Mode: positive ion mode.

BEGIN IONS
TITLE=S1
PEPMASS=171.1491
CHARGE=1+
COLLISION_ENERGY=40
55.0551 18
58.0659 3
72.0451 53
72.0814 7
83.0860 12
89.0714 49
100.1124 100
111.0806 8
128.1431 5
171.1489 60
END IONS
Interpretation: C9H19N2O+; most likely C9H18N2O as [M+H]+. No structure assigned. Retention 1090 s.
Peak formulas, by exact mass: 171.1489 precursor; 128.1431 C8H18N+ (HNCO lost); 111.0806 C7H11O+ (C2H8N2 lost); 100.1124 C6H14N+ (C3H5NO lost); 89.0714 C3H9N2O+ (C6H10 lost); 83.0860 C6H11+ (C3H8N2O lost); 72.0814 C4H10N+ (C5H9NO lost); 72.0451 C3H6NO+ (C6H13N lost); 55.0551 C4H7+ (C5H12N2O lost)

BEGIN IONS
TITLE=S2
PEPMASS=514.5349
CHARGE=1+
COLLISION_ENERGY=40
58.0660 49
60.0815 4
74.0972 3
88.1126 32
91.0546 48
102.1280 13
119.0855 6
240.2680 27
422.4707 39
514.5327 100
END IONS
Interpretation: C36H68N+; most likely C36H68N as [M]+. No structure assigned. Likely class: Benzene and substituted derivatives. Retention 1091 s.
Candidates for C36H68N [M]+, with the chance of each: benzyl-methyl-di(tetradecyl)azanium, CCCCCCCCCCCCCC[N+](C)(CCCCCCCCCCCCCC)Cc1ccccc1: 0.30; CCCCCCCCCCCCCCCCCCCCCCCCCCC[N+](C)(C)Cc1ccccc1 (in silico): 0.04; CCCCCCCCCCCCCCC[N+](C)(CCCCCCCCCCCCC)Cc1ccccc1 (in silico): 0.04; something else: 0.62
Peak formulas, by exact mass: 514.5327 precursor; 240.2680 C16H34N+; 119.0855 C9H11+; 102.1280 C6H16N+; 91.0546 C7H7+; 88.1126 C5H14N+; 74.0972 C4H12N+; 60.0815 C3H10N+; 58.0660 C3H8N+

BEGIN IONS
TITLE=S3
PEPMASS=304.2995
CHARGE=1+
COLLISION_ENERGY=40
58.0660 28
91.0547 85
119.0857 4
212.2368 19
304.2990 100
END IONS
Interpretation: Level 2: Benzododecinium | C21H38N | [M]+ | CCCCCCCCCCCC[N+](C)(C)Cc1ccccc1 The spectrum does not place double bonds or branches. Compound class: Benzenoids > Benzene and substituted derivatives. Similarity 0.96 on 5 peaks. Retention 1093 s.
Peak formulas, by exact mass: 304.2990 precursor; 212.2368 C14H30N+ (C7H8 lost); 91.0547 C7H7+; 58.0660 C3H8N+

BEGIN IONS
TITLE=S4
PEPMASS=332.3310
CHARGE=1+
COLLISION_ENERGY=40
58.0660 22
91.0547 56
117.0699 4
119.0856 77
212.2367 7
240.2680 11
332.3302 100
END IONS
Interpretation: Tentative composition C23H42N+. Retention 1095 s.
Candidates for C23H42N [M]+, with the chance of each: dodecyl-[(4-ethylphenyl)methyl]-dimethylazanium, CCCCCCCCCCCC[N+](C)(C)Cc1ccc(CC)cc1: 0.27; Benzyl-dimethyl-tetradecylammonium, CCCCCCCCCCCCCC[N+](C)(C)Cc1ccccc1: 0.08; dodecyl-dimethyl-(1-phenylpropan-2-yl)azanium, CCCCCCCCCCCC[N+](C)(C)C(C)Cc1ccccc1: 0.06; something else: 0.59
Peak formulas, by exact mass: 332.3302 precursor; 240.2680 C16H34N+ (C7H8 lost); 212.2367 C14H30N+ (C9H12 lost); 119.0856 C9H11+; 117.0699 C9H9+; 91.0547 C7H7+; 58.0660 C3H8N+

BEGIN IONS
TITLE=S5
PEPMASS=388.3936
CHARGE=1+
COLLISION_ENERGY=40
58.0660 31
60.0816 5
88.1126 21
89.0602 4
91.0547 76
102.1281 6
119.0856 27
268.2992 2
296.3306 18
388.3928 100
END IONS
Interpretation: Ion formula C27H50N+; adduct and structure open. Likely class: Benzene and substituted derivatives. Retention 1096 s.
Peak formulas, by exact mass: 388.3928 precursor; 296.3306 C20H42N+ (C7H8 lost); 119.0856 C9H11+; 102.1281 C6H16N+; 91.0547 C7H7+; 88.1126 C5H14N+; 60.0816 C3H10N+; 58.0660 C3H8N+

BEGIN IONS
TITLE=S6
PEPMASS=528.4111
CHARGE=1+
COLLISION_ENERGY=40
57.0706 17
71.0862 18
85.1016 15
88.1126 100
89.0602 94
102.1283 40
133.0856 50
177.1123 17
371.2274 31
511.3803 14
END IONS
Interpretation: Ion formula C26H58NO9+; adduct and structure open. Likely class: Organooxygen compounds. Retention 1100 s.
Peak formulas, by exact mass: 371.2274 C16H35O9+ (C10H23N lost); 177.1123 C8H17O4+; 133.0856 C6H13O3+; 89.0602 C4H9O2+; 85.1016 C6H13+; 71.0862 C5H11+; 57.0706 C4H9+

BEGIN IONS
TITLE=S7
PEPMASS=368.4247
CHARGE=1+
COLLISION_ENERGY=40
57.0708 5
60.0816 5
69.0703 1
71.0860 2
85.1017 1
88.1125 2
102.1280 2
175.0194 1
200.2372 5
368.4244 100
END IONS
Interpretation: Ion formula C25H54N+; adduct and structure open. Likely class: Organonitrogen compounds. Retention 1101 s.
Peak formulas, by exact mass: 368.4244 precursor; 200.2372 C13H30N+ (C12H24 lost); 102.1280 C6H16N+; 88.1125 C5H14N+; 85.1017 C6H13+; 71.0860 C5H11+; 69.0703 C5H9+; 60.0816 C3H10N+; 57.0708 C4H9+

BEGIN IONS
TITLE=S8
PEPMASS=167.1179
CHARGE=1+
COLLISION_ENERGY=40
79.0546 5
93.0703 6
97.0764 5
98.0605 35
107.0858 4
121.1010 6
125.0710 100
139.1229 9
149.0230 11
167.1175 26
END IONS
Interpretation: Ion formula C9H15N2O+; adduct and structure open. Retention 1103 s.
Peak formulas, by exact mass: 167.1175 precursor; 139.1229 C8H15N2+ (CO lost); 125.0710 C6H9N2O+ (C3H6 lost); 107.0858 C8H11+ (CH4N2O lost); 98.0605 C5H8NO+ (C4H7N lost); 97.0764 C5H9N2+ (C4H6O lost); 93.0703 C7H9+ (C2H6N2O lost); 79.0546 C6H7+ (C3H8N2O lost)

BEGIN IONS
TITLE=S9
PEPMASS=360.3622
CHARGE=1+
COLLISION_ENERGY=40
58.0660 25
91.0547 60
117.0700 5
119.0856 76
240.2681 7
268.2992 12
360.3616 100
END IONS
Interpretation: Ion formula C25H46N+; adduct and structure open. Likely class: Benzene and substituted derivatives. Retention 1105 s.
Peak formulas, by exact mass: 360.3616 precursor; 268.2992 C18H38N+ (C7H8 lost); 240.2681 C16H34N+ (C9H12 lost); 119.0856 C9H11+; 117.0700 C9H9+; 91.0547 C7H7+; 58.0660 C3H8N+

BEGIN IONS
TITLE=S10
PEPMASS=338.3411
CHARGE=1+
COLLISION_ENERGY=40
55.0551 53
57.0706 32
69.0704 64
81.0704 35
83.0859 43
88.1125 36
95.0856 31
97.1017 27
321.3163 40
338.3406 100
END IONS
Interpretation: [M+H]+ of C22H43NO. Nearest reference: FA 22:1 amide; the fit is partial. (fatty acid amide). Retention 1106 s.
Peak formulas, by exact mass: 338.3406 precursor; 321.3163 C22H41O+ (NH3 lost); 97.1017 C7H13+; 95.0856 C7H11+; 83.0859 C6H11+; 81.0704 C6H9+; 69.0704 C5H9+; 57.0706 C4H9+; 55.0551 C4H7+

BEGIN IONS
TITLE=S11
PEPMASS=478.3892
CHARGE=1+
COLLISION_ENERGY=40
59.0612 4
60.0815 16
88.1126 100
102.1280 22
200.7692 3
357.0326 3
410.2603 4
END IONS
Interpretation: Ion formula C29H52NO4+; adduct and structure open. Retention 1106 s.
Peak formulas, by exact mass: 102.1280 C6H16N+; 88.1126 C5H14N+; 60.0815 C3H10N+

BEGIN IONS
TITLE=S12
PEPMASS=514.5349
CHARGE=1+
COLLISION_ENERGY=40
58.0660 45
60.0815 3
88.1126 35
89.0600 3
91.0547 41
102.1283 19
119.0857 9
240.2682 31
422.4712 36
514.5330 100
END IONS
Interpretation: Ion formula C36H68N+; adduct and structure open. Likely class: Benzene and substituted derivatives. Retention 1107 s.
Peak formulas, by exact mass: 514.5330 precursor; 422.4712 C29H60N+ (C7H8 lost); 240.2682 C16H34N+; 119.0857 C9H11+; 102.1283 C6H16N+; 91.0547 C7H7+; 88.1126 C5H14N+; 60.0815 C3H10N+; 58.0660 C3H8N+

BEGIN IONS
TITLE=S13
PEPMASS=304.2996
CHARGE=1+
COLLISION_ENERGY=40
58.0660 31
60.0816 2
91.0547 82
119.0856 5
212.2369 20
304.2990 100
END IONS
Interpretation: [M]+ of C21H38N: Benzododecinium, CCCCCCCCCCCC[N+](C)(C)Cc1ccccc1, or an isomer much like it. Likely class: Benzene and substituted derivatives. Retention 1108 s.
Candidates for C21H38N [M]+, with the chance of each: Benzododecinium, CCCCCCCCCCCC[N+](C)(C)Cc1ccccc1: 0.97; something else: 0.03
Peak formulas, by exact mass: 304.2990 precursor; 212.2369 C14H30N+ (C7H8 lost); 119.0856 C9H11+ (C12H27N lost); 91.0547 C7H7+; 58.0660 C3H8N+

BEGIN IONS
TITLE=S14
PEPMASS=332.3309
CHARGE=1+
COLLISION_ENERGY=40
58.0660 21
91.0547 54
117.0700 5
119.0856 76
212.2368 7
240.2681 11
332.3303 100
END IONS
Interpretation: Tentative composition C23H42N+. Retention 1110 s.
Candidates for C23H42N [M]+, with the chance of each: dodecyl-[(4-ethylphenyl)methyl]-dimethylazanium, CCCCCCCCCCCC[N+](C)(C)Cc1ccc(CC)cc1: 0.27; Benzyl-dimethyl-tetradecylammonium, CCCCCCCCCCCCCC[N+](C)(C)Cc1ccccc1: 0.08; dodecyl-dimethyl-(1-phenylpropan-2-yl)azanium, CCCCCCCCCCCC[N+](C)(C)C(C)Cc1ccccc1: 0.06; something else: 0.59
Peak formulas, by exact mass: 332.3303 precursor; 240.2681 C16H34N+ (C7H8 lost); 212.2368 C14H30N+ (C9H12 lost); 119.0856 C9H11+; 117.0700 C9H9+; 91.0547 C7H7+; 58.0660 C3H8N+

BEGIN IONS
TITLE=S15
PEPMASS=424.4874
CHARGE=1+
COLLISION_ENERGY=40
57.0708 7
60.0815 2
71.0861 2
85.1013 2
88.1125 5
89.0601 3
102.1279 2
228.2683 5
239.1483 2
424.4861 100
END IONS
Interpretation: The ion is best explained as C29H62N+. Retention 1111 s.
Peak formulas, by exact mass: 424.4861 precursor; 228.2683 C15H34N+ (C14H28 lost); 102.1279 C6H16N+; 88.1125 C5H14N+; 85.1013 C6H13+; 71.0861 C5H11+; 60.0815 C3H10N+; 57.0708 C4H9+

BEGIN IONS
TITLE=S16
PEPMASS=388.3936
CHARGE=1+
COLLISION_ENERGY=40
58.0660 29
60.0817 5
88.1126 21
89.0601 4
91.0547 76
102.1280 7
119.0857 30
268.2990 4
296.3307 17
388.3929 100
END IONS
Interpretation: Ion formula C27H50N+; adduct and structure open. Likely class: Benzene and substituted derivatives. Retention 1112 s.
Peak formulas, by exact mass: 388.3929 precursor; 296.3307 C20H42N+ (C7H8 lost); 119.0857 C9H11+; 102.1280 C6H16N+; 91.0547 C7H7+; 88.1126 C5H14N+; 60.0817 C3H10N+; 58.0660 C3H8N+

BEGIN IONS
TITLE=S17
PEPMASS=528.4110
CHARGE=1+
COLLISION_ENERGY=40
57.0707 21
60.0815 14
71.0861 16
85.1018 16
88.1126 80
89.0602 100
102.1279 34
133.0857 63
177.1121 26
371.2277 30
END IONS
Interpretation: Ion formula C26H58NO9+; adduct and structure open. Likely class: Organooxygen compounds. Retention 1115 s.
Peak formulas, by exact mass: 371.2277 C16H35O9+ (C10H23N lost); 177.1121 C8H17O4+; 133.0857 C6H13O3+; 89.0602 C4H9O2+; 85.1018 C6H13+; 71.0861 C5H11+; 57.0707 C4H9+

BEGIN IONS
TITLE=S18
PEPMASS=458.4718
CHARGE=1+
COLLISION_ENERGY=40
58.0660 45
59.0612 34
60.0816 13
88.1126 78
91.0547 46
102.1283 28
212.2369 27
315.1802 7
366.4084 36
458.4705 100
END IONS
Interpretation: C32H60N+; most likely C32H60N as [M]+. No structure assigned. Likely class: Benzene and substituted derivatives. Retention 1116 s.
Candidates for C32H60N [M]+, with the chance of each: benzyl-didodecyl-methylazanium, CCCCCCCCCCCC[N+](C)(CCCCCCCCCCCC)Cc1ccccc1: 0.30; benzyl-dimethyl-tricosylazanium, CCCCCCCCCCCCCCCCCCCCCCC[N+](C)(C)Cc1ccccc1: 0.15; something else: 0.55
Peak formulas, by exact mass: 458.4705 precursor; 366.4084 C25H52N+ (C7H8 lost); 212.2369 C14H30N+; 102.1283 C6H16N+; 91.0547 C7H7+; 88.1126 C5H14N+; 60.0816 C3H10N+; 58.0660 C3H8N+

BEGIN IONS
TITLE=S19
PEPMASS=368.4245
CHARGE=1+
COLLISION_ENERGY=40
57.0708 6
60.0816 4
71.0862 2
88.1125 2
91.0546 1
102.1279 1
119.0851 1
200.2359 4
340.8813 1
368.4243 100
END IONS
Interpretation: Ion formula C25H54N+; adduct and structure open. Likely class: Organonitrogen compounds. Retention 1117 s.
Peak formulas, by exact mass: 368.4243 precursor; 102.1279 C6H16N+; 88.1125 C5H14N+; 71.0862 C5H11+; 60.0816 C3H10N+; 57.0708 C4H9+

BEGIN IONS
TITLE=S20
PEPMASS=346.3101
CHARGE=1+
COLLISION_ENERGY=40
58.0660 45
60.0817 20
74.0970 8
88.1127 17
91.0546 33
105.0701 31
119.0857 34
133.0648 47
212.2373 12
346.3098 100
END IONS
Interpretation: Ion formula C23H40NO+; adduct and structure open. Retention 1119 s.
Peak formulas, by exact mass: 346.3098 precursor; 212.2373 C14H30N+ (C9H10O lost); 133.0648 C9H9O+; 119.0857 C9H11+; 105.0701 C8H9+; 91.0546 C7H7+; 88.1127 C5H14N+; 74.0970 C4H12N+; 60.0817 C3H10N+; 58.0660 C3H8N+

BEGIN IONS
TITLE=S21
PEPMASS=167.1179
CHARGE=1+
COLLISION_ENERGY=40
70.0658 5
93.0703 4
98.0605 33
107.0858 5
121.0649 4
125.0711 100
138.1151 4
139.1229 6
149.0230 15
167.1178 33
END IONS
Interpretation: Ion formula C9H15N2O+; adduct and structure open. Retention 1119 s.
Peak formulas, by exact mass: 167.1178 precursor; 139.1229 C8H15N2+ (CO lost); 125.0711 C6H9N2O+ (C3H6 lost); 107.0858 C8H11+ (CH4N2O lost); 98.0605 C5H8NO+ (C4H7N lost); 93.0703 C7H9+ (C2H6N2O lost); 70.0658 C4H8N+ (C5H7NO lost)

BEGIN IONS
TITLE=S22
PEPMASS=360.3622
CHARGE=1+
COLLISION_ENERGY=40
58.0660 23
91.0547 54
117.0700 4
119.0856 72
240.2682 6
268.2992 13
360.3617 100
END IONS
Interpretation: C25H46N+; most likely C25H46N as [M]+. No structure assigned. Likely class: Benzene and substituted derivatives. Retention 1120 s.
Candidates for C25H46N [M]+, with the chance of each: (4-ethylphenyl)methyl-dimethyl-tetradecylazanium, CCCCCCCCCCCCCC[N+](C)(C)Cc1ccc(CC)cc1: 0.49; Cetalkonium, CCCCCCCCCCCCCCCC[N+](C)(C)Cc1ccccc1: 0.13; something else: 0.38
Peak formulas, by exact mass: 360.3617 precursor; 268.2992 C18H38N+ (C7H8 lost); 240.2682 C16H34N+ (C9H12 lost); 119.0856 C9H11+; 117.0700 C9H9+; 91.0547 C7H7+; 58.0660 C3H8N+

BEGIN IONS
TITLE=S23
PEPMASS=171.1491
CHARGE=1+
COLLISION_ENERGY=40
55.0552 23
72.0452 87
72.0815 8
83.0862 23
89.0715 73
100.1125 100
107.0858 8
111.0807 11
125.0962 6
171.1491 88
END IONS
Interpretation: C9H19N2O+; most likely C9H18N2O as [M+H]+. No structure assigned. Retention 1121 s.
Peak formulas, by exact mass: 171.1491 precursor; 125.0962 C8H13O+ (CH6N2 lost); 111.0807 C7H11O+ (C2H8N2 lost); 107.0858 C8H11+ (CH8N2O lost); 100.1125 C6H14N+ (C3H5NO lost); 89.0715 C3H9N2O+ (C6H10 lost); 83.0862 C6H11+ (C3H8N2O lost); 72.0815 C4H10N+ (C5H9NO lost); 72.0452 C3H6NO+ (C6H13N lost); 55.0552 C4H7+ (C5H12N2O lost)

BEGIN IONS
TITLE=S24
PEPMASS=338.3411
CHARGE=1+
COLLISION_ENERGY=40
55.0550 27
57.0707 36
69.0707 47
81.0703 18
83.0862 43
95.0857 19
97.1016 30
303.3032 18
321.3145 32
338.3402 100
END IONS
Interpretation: C22H43NO, [M+H]+: FA 22:1 amide or an isomer (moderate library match). Belongs to fatty acid amide. Retention 1122 s.
Peak formulas, by exact mass: 338.3402 precursor; 321.3145 C22H41O+ (NH3 lost); 97.1016 C7H13+; 95.0857 C7H11+; 83.0862 C6H11+; 81.0703 C6H9+; 69.0707 C5H9+; 57.0707 C4H9+; 55.0550 C4H7+

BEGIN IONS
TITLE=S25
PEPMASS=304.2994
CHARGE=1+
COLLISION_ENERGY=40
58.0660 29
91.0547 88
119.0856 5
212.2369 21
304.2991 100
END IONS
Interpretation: [M]+ of C21H38N: Benzododecinium, CCCCCCCCCCCC[N+](C)(C)Cc1ccccc1, or an isomer much like it. Likely class: Benzene and substituted derivatives. Retention 1123 s.
Candidates for C21H38N [M]+, with the chance of each: Benzododecinium, CCCCCCCCCCCC[N+](C)(C)Cc1ccccc1: 0.97; something else: 0.03
Peak formulas, by exact mass: 304.2991 precursor; 212.2369 C14H30N+ (C7H8 lost); 119.0856 C9H11+ (C12H27N lost); 91.0547 C7H7+; 58.0660 C3H8N+

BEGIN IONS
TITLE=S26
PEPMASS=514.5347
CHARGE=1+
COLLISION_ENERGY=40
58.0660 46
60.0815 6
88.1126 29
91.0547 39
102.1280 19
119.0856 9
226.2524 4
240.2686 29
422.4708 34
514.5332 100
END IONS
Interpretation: Ion formula C36H68N+; adduct and structure open. Likely class: Benzene and substituted derivatives. Retention 1124 s.
Peak formulas, by exact mass: 514.5332 precursor; 422.4708 C29H60N+ (C7H8 lost); 240.2686 C16H34N+; 226.2524 C15H32N+; 119.0856 C9H11+; 102.1280 C6H16N+; 91.0547 C7H7+; 88.1126 C5H14N+; 60.0815 C3H10N+; 58.0660 C3H8N+

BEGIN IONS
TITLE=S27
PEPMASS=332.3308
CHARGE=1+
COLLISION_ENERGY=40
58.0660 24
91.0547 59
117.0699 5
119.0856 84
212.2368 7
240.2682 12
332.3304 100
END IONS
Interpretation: Tentative composition C23H42N+. Retention 1125 s.
Candidates for C23H42N [M]+, with the chance of each: dodecyl-[(4-ethylphenyl)methyl]-dimethylazanium, CCCCCCCCCCCC[N+](C)(C)Cc1ccc(CC)cc1: 0.27; Benzyl-dimethyl-tetradecylammonium, CCCCCCCCCCCCCC[N+](C)(C)Cc1ccccc1: 0.08; dodecyl-dimethyl-(1-phenylpropan-2-yl)azanium, CCCCCCCCCCCC[N+](C)(C)C(C)Cc1ccccc1: 0.06; something else: 0.59
Peak formulas, by exact mass: 332.3304 precursor; 240.2682 C16H34N+ (C7H8 lost); 212.2368 C14H30N+ (C9H12 lost); 119.0856 C9H11+; 117.0699 C9H9+; 91.0547 C7H7+; 58.0660 C3H8N+

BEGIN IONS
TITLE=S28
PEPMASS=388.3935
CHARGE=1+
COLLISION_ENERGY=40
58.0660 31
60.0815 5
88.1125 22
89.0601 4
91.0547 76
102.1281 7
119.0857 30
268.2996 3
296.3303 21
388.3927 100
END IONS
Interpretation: Ion formula C27H50N+; adduct and structure open. Likely class: Benzene and substituted derivatives. Retention 1127 s.
Peak formulas, by exact mass: 388.3927 precursor; 296.3303 C20H42N+ (C7H8 lost); 268.2996 C18H38N+ (C9H12 lost); 119.0857 C9H11+; 102.1281 C6H16N+; 91.0547 C7H7+; 88.1125 C5H14N+; 60.0815 C3H10N+; 58.0660 C3H8N+

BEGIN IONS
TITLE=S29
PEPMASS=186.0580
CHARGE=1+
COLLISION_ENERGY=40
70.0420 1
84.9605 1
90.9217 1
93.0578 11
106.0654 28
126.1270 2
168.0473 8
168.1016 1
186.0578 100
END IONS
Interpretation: Tentative composition C8H12NO2S+. Retention 1128 s.
Peak formulas, by exact mass: 186.0578 precursor; 168.0473 C8H10NOS+ (H2O lost); 106.0654 C7H8N+ (CH4O2S lost); 93.0578 C6H7N+•

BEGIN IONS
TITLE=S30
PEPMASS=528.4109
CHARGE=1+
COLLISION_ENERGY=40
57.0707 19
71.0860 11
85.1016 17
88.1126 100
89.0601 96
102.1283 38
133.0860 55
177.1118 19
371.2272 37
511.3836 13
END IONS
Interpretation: Ion formula C26H58NO9+; adduct and structure open. Likely class: Organooxygen compounds. Retention 1131 s.
Peak formulas, by exact mass: 511.3836 C26H55O9+ (NH3 lost); 371.2272 C16H35O9+ (C10H23N lost); 177.1118 C8H17O4+; 133.0860 C6H13O3+; 89.0601 C4H9O2+; 85.1016 C6H13+; 71.0860 C5H11+; 57.0707 C4H9+

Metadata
Source: Mus musculus
Acquired on: Thermo Q Exactive Plus Orbitrap
Sample: genotype: Fgf21 floxed control (wild type); method: positive ion mode, reversed phase C18; treatment: sham surgery (control); material: heart; time: 2 weeks post-surgery; chromatography: Reversed phase; ACQUITY UPLC CSH C18 (100 x 2.1mm,1.7um)
Study: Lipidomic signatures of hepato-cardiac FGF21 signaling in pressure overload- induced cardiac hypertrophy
